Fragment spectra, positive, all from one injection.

{"spectrumId": "F1", "charge": "1+", "pepmass": 817.5859, "msms": [[159.1166, 5, "C12H15+"], [319.2437, 4], [337.2535, 15, "C24H33O+"], [338.2561, 4], [355.2638, 100, "C24H35O2+"], [356.2674, 26], [357.2715, 3], [373.2743, 62, "C24H37O3+"], [374.2776, 17], [391.2847, 5, "C24H39O4+"]]}
ID: Ion formula C48H81O10+; adduct and structure open. Likely class: Steroids and steroid derivatives. Estimated probability 1.00. RT = 5.0 min.
Candidates for C24H40O5 [2M+H]+, with the chance of each: cholic acid, CC(CCC(=O)O)C1CCC2C3C(O)CC4CC(O)CCC4(C)C3CC(O)C12C 0.30; not listed 0.70

{"spectrumId": "F2", "charge": "1+", "pepmass": 431.2782, "msms": [[131.0856, 10, "C10H11+"], [133.1012, 11, "C10H13+"], [147.1162, 12, "C11H15+"], [159.1165, 13, "C12H15+"], [213.1638, 8, "C16H21+"], [285.1842, 34, "C17H26NaO2+"], [286.1866, 8], [337.2502, 12], [355.2644, 29, "C24H35O2+ loss of H5NaO3"], [431.2775, 100, "precursor"]]}
ID: Tentative composition C24H40NaO5+. Estimated probability 0.87. RT = 5.0 min

{"spectrumId": "F3", "charge": "1+", "pepmass": 315.1958, "msms": [[129.0696, 22, "C10H9+"], [169.1010, 21, "C13H13+"], [175.1113, 30, "C12H15O+"], [181.1012, 21, "C14H13+"], [195.1164, 96, "C15H15+"], [209.1323, 28, "C16H17+"], [213.1270, 25, "C15H17O+"], [223.1487, 30, "C17H19+ loss of C3H8O3"], [251.1792, 98, "C19H23+ loss of CH2O2 + H2O"], [269.1898, 100, "C19H25O+ loss of CH2O2"]]}
ID: Ion formula C20H27O3+; adduct and structure open. Likely class: Prenol lipids. Estimated probability 1.00. RT = 5.0 min

{"spectrumId": "F4", "charge": "1+", "pepmass": 331.1909, "msms": [[107.0853, 49, "C8H11+"], [143.0847, 59, "C11H11+"], [147.0804, 65, "C10H11O+"], [147.1164, 93, "C11H15+"], [155.0842, 61, "C12H11+"], [157.1005, 76, "C12H13+"], [183.1156, 58, "C14H15+"], [203.1060, 100, "C13H15O2+"], [211.1481, 52, "C16H19+"], [239.1779, 69, "C18H23+ loss of C2H4O4"]]}
ID: Ion formula C20H27O4+; adduct and structure open. Estimated probability 1.00. RT = 5.0 min.
Candidates for C20H26O4 [M+H]+, with the chance of each: CC(C(=O)O)c1ccc2c(c1)CCC1C(C)(C(=O)O)CCCC21C 0.23; 15-Hydroxy-7-oxodehydroabietic acid, CC(C)(O)c1ccc2c(c1)C(=O)CC1C(C)(C(=O)O)CCCC21C 0.05; not listed 0.72

{"spectrumId": "F5", "charge": "1+", "pepmass": 391.2852, "msms": [[105.0700, 23, "C8H9+"], [133.1011, 36, "C10H13+"], [145.1007, 24, "C11H13+"], [147.1162, 23, "C11H15+"], [159.1167, 80, "C12H15+"], [161.1321, 24, "C12H17+"], [199.1480, 21, "C15H19+"], [337.2525, 22, "C24H33O+ loss of 3 H2O"], [355.2635, 100, "C24H35O2+ loss of 2 H2O"], [356.2672, 24]]}
ID: C24H39O4+; most likely C24H38O4 as [M+H]+. No structure assigned. Likely class: Steroids and steroid derivatives. Estimated probability 0.81. RT = 5.1 min.
Candidates, with the chance of each: CC(CCC(=O)O)C1CCC2C3CC(=O)C4CC(O)CCC4(C)C3CCC12C as [M+H]+ 0.16; 3beta,7beta-Dihydroxychol-5-en-24-oic Acid, CC(CCC(=O)O)C1CCC2C3C(O)C=C4CC(O)CCC4(C)C3CCC12C as [M+H]+ 0.06; Muricholic acid, CC(CCC(=O)O)C1CCC2C3C(O)C(O)C4CC(O)CCC4(C)C3CCC12C as [M+H-H2O]+ 0.04; 12alpha-hydroxy-3-oxo-5beta-cholan-24-oate, CC(CCC(=O)O)C1CCC2C3CCC4CC(=O)CCC4(C)C3CC(O)C12C as [M+H]+ 0.04; not listed 0.70

{"spectrumId": "F6", "charge": "1+", "pepmass": 381.3121, "msms": [[135.0808, 16, "C9H11O+"], [151.0753, 59, "C9H11O2+"], [163.0755, 68, "C10H11O2+"], [247.2057, 21, "C17H27O+"], [275.2014, 41], [292.2277, 35, "C18H30NO2+ loss of C4H11NO"], [346.2748, 100, "C22H36NO2+ loss of H2O + NH3"], [347.2782, 25], [363.3022, 79, "C22H39N2O2+ loss of H2O"], [364.3024, 15]]}
ID: Tentative composition C22H41N2O3+. Estimated probability 0.55. RT = 5.2 min

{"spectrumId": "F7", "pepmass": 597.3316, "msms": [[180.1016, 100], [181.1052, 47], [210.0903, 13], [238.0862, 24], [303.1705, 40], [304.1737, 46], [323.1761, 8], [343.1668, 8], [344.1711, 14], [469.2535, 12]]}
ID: Unassigned. RT = 5.4 min

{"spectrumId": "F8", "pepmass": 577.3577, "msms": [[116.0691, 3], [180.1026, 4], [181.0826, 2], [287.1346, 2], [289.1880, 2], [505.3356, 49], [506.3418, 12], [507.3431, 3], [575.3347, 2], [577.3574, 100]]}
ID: No annotation. RT = 5.4 min

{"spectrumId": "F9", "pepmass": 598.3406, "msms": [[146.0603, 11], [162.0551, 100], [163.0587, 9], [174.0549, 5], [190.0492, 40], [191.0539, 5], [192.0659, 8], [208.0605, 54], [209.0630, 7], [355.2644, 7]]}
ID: Not annotated. RT = 5.6 min

{"spectrumId": "F10", "charge": "1+", "pepmass": 315.1962, "msms": [[109.1018, 36, "C8H13+"], [131.0860, 28, "C10H11+"], [133.1020, 21, "C10H13+"], [143.0864, 26, "C11H11+"], [149.0955, 42, "C10H13O+"], [171.1162, 46, "C13H15+"], [189.1278, 26, "C13H17O+"], [223.1478, 26, "C17H19+ loss of C3H8O3"], [238.1722, 100, "C18H22+•"], [253.1961, 74, "C19H25+ loss of CH2O3"]]}
ID: Ion formula C20H27O3+; adduct and structure open. Estimated probability 0.99. RT = 5.6 min.
Candidates, with the chance of each: CC(C)(O)c1ccc2c(c1)C(O)CC1C(C)(C(=O)O)CCCC21C as [M+H-H2O]+ 0.06; CC(C)c1ccc2c(c1)C(OO)CC1C(C)(C(=O)O)CCCC21C as [M+H-H2O]+ 0.05; CC1=CCC23OC(=O)OC2C2=CCCCC2(C)CC=C1C3(C)C as [M+H]+ 0.03; not listed 0.86

{"spectrumId": "F11", "charge": "1+", "pepmass": 391.2856, "msms": [[133.1015, 37, "C10H13+"], [147.1168, 42, "C11H15+"], [159.1166, 68, "C12H15+"], [161.1326, 34, "C12H17+"], [213.1635, 31, "C16H21+"], [309.2574, 39, "C23H33+ loss of CH6O4"], [327.2681, 33, "C23H35O+ loss of CH2O2 + H2O"], [337.2539, 39, "C24H33O+ loss of 3 H2O"], [355.2641, 100, "C24H35O2+ loss of 2 H2O"], [373.2732, 33, "C24H37O3+ loss of H2O"]]}
ID: C24H39O4+; most likely C24H38O4 as [M+H]+. No structure assigned. Likely class: Steroids and steroid derivatives. Estimated probability 0.79. RT = 5.6 min.
Candidates, with the chance of each: CC(CCC(=O)O)C1CCC2C3CC(=O)C4CC(O)CCC4(C)C3CCC12C as [M+H]+ 0.16; 3beta,7beta-Dihydroxychol-5-en-24-oic Acid, CC(CCC(=O)O)C1CCC2C3C(O)C=C4CC(O)CCC4(C)C3CCC12C as [M+H]+ 0.06; Muricholic acid, CC(CCC(=O)O)C1CCC2C3C(O)C(O)C4CC(O)CCC4(C)C3CCC12C as [M+H-H2O]+ 0.04; 12alpha-hydroxy-3-oxo-5beta-cholan-24-oate, CC(CCC(=O)O)C1CCC2C3CCC4CC(=O)CCC4(C)C3CC(O)C12C as [M+H]+ 0.04; not listed 0.70

{"spectrumId": "F12", "charge": "1+", "pepmass": 391.2860, "msms": [[109.1021, 26, "C8H13+"], [133.1013, 38, "C10H13+"], [145.1011, 33, "C11H13+"], [147.1164, 46, "C11H15+"], [159.1171, 79, "C12H15+"], [161.1326, 26, "C12H17+"], [173.1315, 25, "C13H17+"], [213.1643, 35, "C16H21+"], [355.2640, 100, "C24H35O2+ loss of 2 H2O"], [373.2745, 31, "C24H37O3+ loss of H2O"]]}
ID: C24H39O4+; most likely C24H38O4 as [M+H]+. No structure assigned. Likely class: Steroids and steroid derivatives. Estimated probability 0.79. RT = 5.6 min.
Candidates for C24H38O4 [M+H]+, with the chance of each: CC(CCC(=O)O)C1CCC2C3CC(=O)C4CC(O)CCC4(C)C3CCC12C 0.09; 3beta,7beta-Dihydroxychol-5-en-24-oic Acid, CC(CCC(=O)O)C1CCC2C3C(O)C=C4CC(O)CCC4(C)C3CCC12C 0.05; not listed 0.86

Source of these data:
Source: Mus musculus
MS platform: maXis
Preparation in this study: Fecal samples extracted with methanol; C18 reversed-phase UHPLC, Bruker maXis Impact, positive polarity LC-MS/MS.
Run details: material: feces; method: C18 RP-UHPLC, positive mode, maXis Impact; extract: methanol
Dataset: SEED Mouse Fecal
Keywords: mouse, fecal, SEED
Accession: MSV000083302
